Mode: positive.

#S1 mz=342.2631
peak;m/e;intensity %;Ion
1;342.264;100;C19H36NO4+ precursor
2;283.190;34;C16H27O4+
3;264.092;3;
4;262.253;11;C18H32N+
5;240.100;4;
6;199.169;7;C12H23O2+
7;184.073;38;C9H12O4+•
8;181.159;15;C12H21O+
9;163.148;4;
10;157.050;10;C7H9O4+
11;104.107;16;C5H14NO+
12;97.101;3;
13;86.096;4;C5H12N+
14;85.028;92;C4H5O2+
15;83.086;4;C6H11+
16;73.029;4;C3H5O2+
17;71.086;3;
18;60.081;9;C3H10N+
Annotation: acylcarnitine; CAR 12:1; C19H35NO4; [M+H]+. Retention 13.4 min.

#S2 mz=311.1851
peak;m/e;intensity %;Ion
1;311.185;16;C17H27O5+ precursor
2;293.175;100;C17H25O4+
3;265.179;89;C16H25O3+
4;237.111;33;C13H17O4+
5;217.216;8;
6;209.117;15;C12H17O3+
7;181.049;7;C9H9O4+
8;169.059;6;
9;167.106;19;C10H15O2+
10;157.920;7;
11;101.974;6;
12;92.082;14;
13;92.077;10;
14;53.998;7;
15;53.001;7;C3HO+
Annotation: Composition C17H27O5+; not identified further. This ion alone may not settle the call. (p = 0.91). Retention 14.0 min.

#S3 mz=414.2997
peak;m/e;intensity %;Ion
1;414.300;100;C26H40NO3+ precursor
2;339.268;49;C24H35O+
3;321.257;29;C24H33+
4;229.194;7;C17H25+
5;215.180;19;C16H23+
6;201.164;27;C15H21+
7;184.074;27;
8;177.127;7;C12H17O+
9;175.148;13;C13H19+
10;161.132;11;C12H17+
11;158.081;20;C7H12NO3+
12;149.133;9;C11H17+
13;147.117;8;C11H15+
14;135.117;8;C10H15+
15;133.101;7;C10H13+
16;95.086;7;C7H11+
17;81.070;7;C6H9+
18;76.039;37;C2H6NO2+
Annotation: Level 2: Glycoursodeoxycholic acid | C26H43NO5 | [M+H-2H2O]+ | CC(CCC(=O)NCC(=O)O)C1CCC2C3C(O)CC4CC(O)CCC4(C)C3CCC12C. (Steroids and steroid derivatives). Retention 13.3 min.

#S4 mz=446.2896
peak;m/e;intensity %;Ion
1;446.290;43;C26H40NO5+ precursor
2;428.279;14;C26H38NO4+
3;400.284;3;
4;371.257;6;C24H35O3+
5;353.247;37;C24H33O2+
6;335.237;13;C24H31O+
7;325.252;6;C23H33O+
8;317.225;3;
9;285.185;2;
10;185.077;2;
11;184.073;38;C9H12O4+•
12;161.132;3;
13;159.117;9;C12H15+
14;104.107;3;
15;95.085;2;
16;86.096;4;
17;83.086;2;
18;76.039;100;C2H6NO2+
Annotation: The ion is best explained as C26H40NO5+. Retention 13.6 min.

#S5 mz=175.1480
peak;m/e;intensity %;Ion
1;175.148;100;C13H19+ precursor
2;151.939;17;
3;147.117;12;C11H15+
4;133.929;4;
5;133.101;20;C10H13+
6;131.086;2;C10H11+
7;119.086;17;C9H11+
8;107.086;4;C8H11+
9;105.069;9;C8H9+
10;95.085;5;C7H11+
11;93.070;8;C7H9+
12;92.900;2;
13;92.082;2;
14;92.077;2;
15;91.054;6;C7H7+
16;81.070;8;C6H9+
17;79.054;4;C6H7+
18;67.054;2;C5H7+
Annotation: Composition C13H19+; not identified further. (p = 1.00). Retention 13.6 min.

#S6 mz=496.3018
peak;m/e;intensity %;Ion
1;478.329;7;
2;313.273;3;
3;258.110;2;
4;184.073;100;C5H15NO4P+
5;125.000;2;
6;104.107;61;C5H14NO+
7;86.096;8;C5H12N+
8;60.081;2;
Annotation: Lipid PC 15:0 (C23H46NO8P, [M+H]+); chains and positions are not fixed. (p = 0.93). Retention 13.7 min.

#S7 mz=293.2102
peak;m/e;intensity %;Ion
1;293.211;100;C18H29O3+ precursor
2;275.200;42;C18H27O2+
3;233.150;17;
4;223.133;10;C13H19O3+
5;163.112;11;C11H15O+
6;159.117;10;C12H15+
7;151.112;46;C10H15O+
8;141.091;8;C8H13O2+
9;137.096;10;C9H13O+
10;133.101;10;C10H13+
11;119.086;8;C9H11+
12;109.065;9;C7H9O+
13;107.086;9;C8H11+
14;99.080;12;C6H11O+
15;95.086;12;C7H11+
16;95.049;20;C6H7O+
17;83.086;9;C6H11+
18;71.086;13;C5H11+
Annotation: Composition C18H29O3+; not identified further. (p = 1.00). Retention 13.8 min.

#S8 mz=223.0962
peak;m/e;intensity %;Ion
1;205.159;31;
2;195.063;20;
3;187.973;17;
4;187.148;46;
5;163.148;43;
6;163.111;19;
7;160.874;18;
8;149.096;42;C10H13O+
9;149.024;66;C8H5O3+
10;141.967;19;
11;121.101;36;C9H13+
12;117.029;21;
13;109.101;53;C8H13+
14;107.085;20;C8H11+
15;95.086;100;C7H11+
16;92.079;29;
17;81.070;60;C6H9+
18;67.054;31;C5H7+
Annotation: Likely formula C12H14O4 ([M+H]+, ion C12H15O4+). Class: Benzene and substituted derivatives. (p = 0.96). Retention 13.5 min.
Candidates for C12H14O4 [M+H]+, with the chance of each: Diethyl phthalate, CCOC(=O)c1ccccc1C(=O)OCC: 0.30; Monobutyl phthalate, CCCCOC(=O)c1ccccc1C(=O)O: 0.18; something else: 0.52

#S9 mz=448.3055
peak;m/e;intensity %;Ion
1;448.306;6;C26H42NO5+ precursor
2;430.295;100;C26H40NO4+
3;412.284;33;C26H38NO3+
4;355.263;67;C24H35O2+
5;337.252;83;C24H33O+
6;319.242;30;C24H31+
7;255.174;5;C18H23O+
8;237.163;5;C18H21+
9;229.159;4;
10;213.164;4;
11;211.148;4;
12;199.148;4;
13;184.073;25;C9H12O4+•
14;161.132;7;C12H17+
15;159.117;9;C12H15+
16;158.081;4;C7H12NO3+
17;95.085;3;
18;76.039;67;C2H6NO2+
Annotation: Composition C26H42NO5+; not identified further. Class: Steroids and steroid derivatives. (p = 1.00). Retention 13.5 min.

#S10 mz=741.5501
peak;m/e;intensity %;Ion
1;741.557;19;C39H79N2NaO7P+ precursor
2;733.298;2;
3;705.577;6;
4;682.479;31;C36H70NNaO7P+
5;680.162;2;
6;558.485;100;C34H65NNaO3+
7;528.477;5;C33H63NNaO2+
8;464.439;2;
9;440.852;2;
10;417.059;2;
11;416.485;2;
12;212.994;2;
13;184.073;25;
14;146.982;6;C2H5NaO4P+
15;104.107;3;
16;86.096;19;C5H12N+
17;62.054;6;
18;62.051;3;
Annotation: Likely formula C39H79N2O7P ([M+Na]+, ion C39H79N2NaO7P+). Class: Sphingolipids. (p = 0.96). Retention 17.8 min.

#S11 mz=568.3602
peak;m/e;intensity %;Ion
1;568.352;1;
2;550.349;10;C27H53NO8P+
3;536.333;10;C26H51NO8P+
4;532.338;1;
5;525.195;2;
6;518.403;1;
7;518.324;28;C26H49NO7P+
8;500.314;3;
9;489.226;1;
10;473.224;1;
11;427.223;2;
12;391.244;4;
13;258.109;2;
14;184.073;100;C5H15NO4P+
15;125.000;2;
16;104.107;66;C5H14NO+
17;86.096;7;C5H12N+
18;60.081;2;
Annotation: Likely formula C27H54NO9P ([M+H]+, ion C27H55NO9P+). Class: Glycerophospholipids. (p = 0.96). Retention 13.4 min.
Candidates for C27H54NO9P [M+H]+, with the chance of each: COC(=O)CCCCCCCCCCCCCCCCC(=O)OCC(O)COP(=O)([O-])OCC[N+](C)(C)C (in silico): 0.14; something else: 0.86

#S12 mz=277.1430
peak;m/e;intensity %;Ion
1;259.206;22;
2;167.034;8;C8H7O4+
3;165.127;9;C11H17O+
4;149.133;15;C11H17+
5;149.096;8;C10H13O+
6;149.023;100;C8H5O3+
7;147.116;10;C11H15+
8;135.117;18;C10H15+
9;133.101;8;C10H13+
10;121.101;16;C9H13+
11;109.101;9;C8H13+
12;107.086;13;C8H11+
13;105.070;9;C8H9+
14;95.086;18;C7H11+
15;93.070;15;C7H9+
16;81.070;14;C6H9+
17;69.070;57;C5H9+
18;67.054;10;C5H7+
Annotation: Composition C16H21O4+; not identified further. (p = 0.98). Retention 13.6 min.

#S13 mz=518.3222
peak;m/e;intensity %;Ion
1;518.324;16;C24H50NNaO7P+ precursor
2;500.172;2;
3;488.265;1;
4;459.248;55;C21H41NaO7P+
5;440.153;1;
6;313.273;11;C19H37O3+
7;280.264;2;
8;185.077;11;
9;184.073;100;
10;146.982;12;C2H5NaO4P+
11;125.000;3;
12;104.107;66;C5H14NO+
13;95.085;2;
14;86.096;16;C5H12N+
15;60.081;2;
16;57.070;2;
17;51.027;3;
18;51.025;1;
Annotation: Composition C24H50NNaO7P+; not identified further. Class: Glycerophospholipids. (p = 1.00). Retention 13.7 min.

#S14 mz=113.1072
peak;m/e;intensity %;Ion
1;113.107;50;C6H13N2+ precursor
2;96.081;80;C6H10N+
3;72.081;13;C4H10N+
4;71.060;19;C3H7N2+
5;70.065;46;C4H8N+
6;69.045;100;C3H5N2+
7;56.050;14;C3H6N+
8;54.973;10;
Annotation: Likely formula C6H12N2 ([M+H]+, ion C6H13N2+). (p = 0.97). Retention 14.2 min.

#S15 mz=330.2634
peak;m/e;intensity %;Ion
1;330.263;28;C18H36NO4+ precursor
2;313.237;4;
3;270.243;100;C16H32NO2+
4;270.213;4;
5;252.232;23;C16H30NO+
6;235.207;4;
7;217.196;4;
8;184.073;4;
9;172.133;9;C9H18NO2+
10;154.122;3;
11;133.101;3;
12;114.128;7;C7H16N+
13;111.117;4;
14;97.101;6;C7H13+
15;95.086;4;
16;83.086;3;
17;81.070;3;
18;69.070;7;C5H9+
Annotation: Composition C18H36NO4+; not identified further. (p = 1.00). Retention 12.9 min.

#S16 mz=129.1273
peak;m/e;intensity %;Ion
1;118.967;5;
2;111.968;2;
3;111.117;3;
4;105.073;2;
5;95.012;1;
6;88.969;2;
7;86.006;9;
8;85.007;2;
9;84.045;2;
10;78.041;3;
11;77.042;2;
12;69.070;100;C5H9+
13;67.054;1;
14;59.931;4;
15;59.049;4;C3H7O+
16;57.070;2;
17;55.935;10;
18;55.055;27;C4H7+
Annotation: Likely formula C8H16O ([M+H]+, ion C8H17O+). (p = 0.98). Retention 13.5 min.

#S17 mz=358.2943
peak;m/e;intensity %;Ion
1;358.294;13;C20H40NO4+ precursor
2;341.269;2;
3;298.274;100;C18H36NO2+
4;280.264;12;C18H34NO+
5;263.237;2;
6;200.164;2;
7;184.073;6;
8;172.134;6;C9H18NO2+
9;154.123;2;
10;149.133;2;
11;142.159;9;C9H20N+
12;114.127;2;
13;111.117;2;
14;104.107;2;
15;97.101;3;
16;83.086;4;
17;69.070;2;
18;57.070;2;
Annotation: Composition C20H40NO4+; not identified further. (p = 0.99). Retention 13.3 min.

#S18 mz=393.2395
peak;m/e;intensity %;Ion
1;329.177;3;
2;239.237;9;C16H31O+
3;184.073;29;
4;155.010;100;C3H8O5P+
5;137.132;3;
6;123.117;7;C9H15+
7;109.101;12;C8H13+
8;104.107;3;
9;98.984;14;H4O4P+
10;97.101;5;C7H13+
11;95.086;21;C7H11+
12;85.101;12;C6H13+
13;83.085;11;C6H11+
14;81.070;11;C6H9+
15;71.086;18;C5H11+
16;69.070;5;C5H9+
17;67.054;4;C5H7+
18;57.070;22;C4H9+
Annotation: Composition C19H38O6P+; not identified further. Class: Glycerophospholipids. (p = 1.00). Retention 13.4 min.
Candidates for C19H37O6P [M+H]+, with the chance of each: CPA(16:0/0:0), CCCCCCCCCCCCCCCC(=O)OCC1COP(=O)(O)O1: 0.30; something else: 0.70

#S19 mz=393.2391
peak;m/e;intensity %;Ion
1;347.187;7;
2;329.178;8;
3;239.236;6;
4;184.074;24;
5;155.010;100;C3H8O5P+
6;150.026;4;
7;149.023;5;C8H5O3+
8;123.117;7;C9H15+
9;109.101;10;C8H13+
10;98.984;11;H4O4P+
11;97.101;8;C7H13+
12;95.085;21;C7H11+
13;85.101;13;C6H13+
14;83.085;10;C6H11+
15;81.070;12;C6H9+
16;71.086;21;C5H11+
17;69.070;5;C5H9+
18;57.070;25;C4H9+
Annotation: Composition C19H38O6P+; not identified further. Class: Glycerophospholipids. (p = 1.00). Retention 18.1 min.
Candidates for C19H37O6P [M+H]+, with the chance of each: CPA(16:0/0:0), CCCCCCCCCCCCCCCC(=O)OCC1COP(=O)(O)O1: 0.30; something else: 0.70

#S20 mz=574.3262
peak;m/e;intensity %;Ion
1;574.327;38;C26H54ClNO8P+ precursor
2;556.316;7;C26H52ClNO7P+
3;538.349;3;
4;520.340;5;C26H51NO7P+
5;391.260;1;
6;318.237;1;
7;258.110;2;
8;184.073;100;
9;125.000;2;
10;104.107;78;C5H14NO+
11;86.096;6;C5H12N+
12;60.081;2;
Annotation: Composition C26H54ClNO8P+; not identified further. Class: Glycerophospholipids. (p = 0.90). Retention 14.1 min.
Candidates for C26H54ClNO8P [M]+, with the chance of each: CCCCCCCCC(O)C(Cl)CCCCCCCC(=O)OC(CO)CO[P+]([O-])(O)OCC[N+](C)(C)C: 0.14; something else: 0.86

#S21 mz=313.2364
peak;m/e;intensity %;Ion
1;313.240;10;C18H33O4+ precursor
2;295.226;43;C18H31O3+
3;277.215;24;C18H29O2+
4;184.073;15;
5;183.138;11;C11H19O2+
6;167.107;8;C10H15O2+
7;165.127;15;C11H17O+
8;149.096;8;C10H13O+
9;147.116;10;C11H15+
10;139.112;15;C9H15O+
11;121.101;18;C9H13+
12;113.096;100;C7H13O+
13;99.080;10;C6H11O+
14;95.086;18;C7H11+
15;85.101;58;C6H13+
16;81.070;13;C6H9+
17;71.086;11;C5H11+
18;57.070;21;C4H9+
Annotation: Composition C18H33O4+; not identified further. (p = 0.99). Retention 12.6 min.
Candidates for C18H32O4 [M+H]+, with the chance of each: 10,12-dioxooctadecanoic acid, CCCCCCC(=O)CC(=O)CCCCCCCCC(=O)O: 0.13; something else: 0.87

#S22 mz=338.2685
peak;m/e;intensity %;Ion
1;338.269;100;C20H36NO3+ precursor
2;320.258;2;C20H34NO2+
3;296.258;18;C18H34NO2+
4;279.232;12;C18H31O2+
5;278.248;4;C18H32NO+
6;261.221;4;C18H29O+
7;209.153;3;C13H21O2+
8;173.132;3;C13H17+
9;142.123;10;C8H16NO+
10;137.133;5;C10H17+
11;135.117;3;C10H15+
12;123.117;5;C9H15+
13;109.101;5;C8H13+
14;100.112;24;C6H14N+
15;95.085;13;C7H11+
16;81.070;12;C6H9+
17;67.054;8;C5H7+
18;60.045;6;C2H6NO+
Annotation: Composition C20H36NO3+; not identified further. (p = 1.00). Retention 13.4 min.

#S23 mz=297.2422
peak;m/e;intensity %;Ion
1;297.238;14;
2;279.232;79;C18H31O2+
3;261.221;32;C18H29O+
4;243.211;14;C18H27+
5;189.112;28;
6;181.159;14;C12H21O+
7;165.127;19;C11H17O+
8;163.148;28;C12H19+
9;147.117;29;C11H15+
10;125.096;33;C8H13O+
11;123.117;14;C9H15+
12;109.101;18;C8H13+
13;99.080;100;C6H11O+
14;97.101;20;C7H13+
15;95.085;26;C7H11+
16;81.070;36;C6H9+
17;71.086;71;C5H11+
18;67.054;14;C5H7+
Annotation: Composition C18H33O3+; not identified further. (p = 1.00). Retention 13.5 min.

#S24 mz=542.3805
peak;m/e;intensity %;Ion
1;542.381;36;C26H57NO8P+ precursor
2;506.327;1;
3;184.073;45;C5H15NO4P+
4;146.982;1;
5;125.000;2;
6;104.107;100;C5H14NO+
7;86.096;8;C5H12N+
8;60.081;3;
Annotation: Composition C26H57NO8P+; not identified further. Class: Glycerophospholipids. (p = 1.00). Retention 13.5 min.

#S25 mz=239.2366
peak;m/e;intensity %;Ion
1;214.788;5;
2;184.073;15;
3;123.117;12;C9H15+
4;112.979;5;
5;109.101;26;C8H13+
6;97.101;10;C7H13+
7;95.086;56;C7H11+
8;92.078;6;
9;86.096;7;
10;85.101;48;C6H13+
11;83.086;26;C6H11+
12;81.070;32;C6H9+
13;71.086;76;C5H11+
14;69.070;21;C5H9+
15;67.054;27;C5H7+
16;57.070;100;C4H9+
17;55.055;8;C4H7+
Annotation: Composition C16H31O+; not identified further. Class: Fatty Acyls. (p = 1.00). Retention 14.0 min.

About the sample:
Source: Homo sapiens
Method: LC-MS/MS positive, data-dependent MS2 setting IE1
Material: plasma
Title: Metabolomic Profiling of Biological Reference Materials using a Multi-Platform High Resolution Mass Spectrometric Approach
Keywords: Metabolomics, Biofluid
Repository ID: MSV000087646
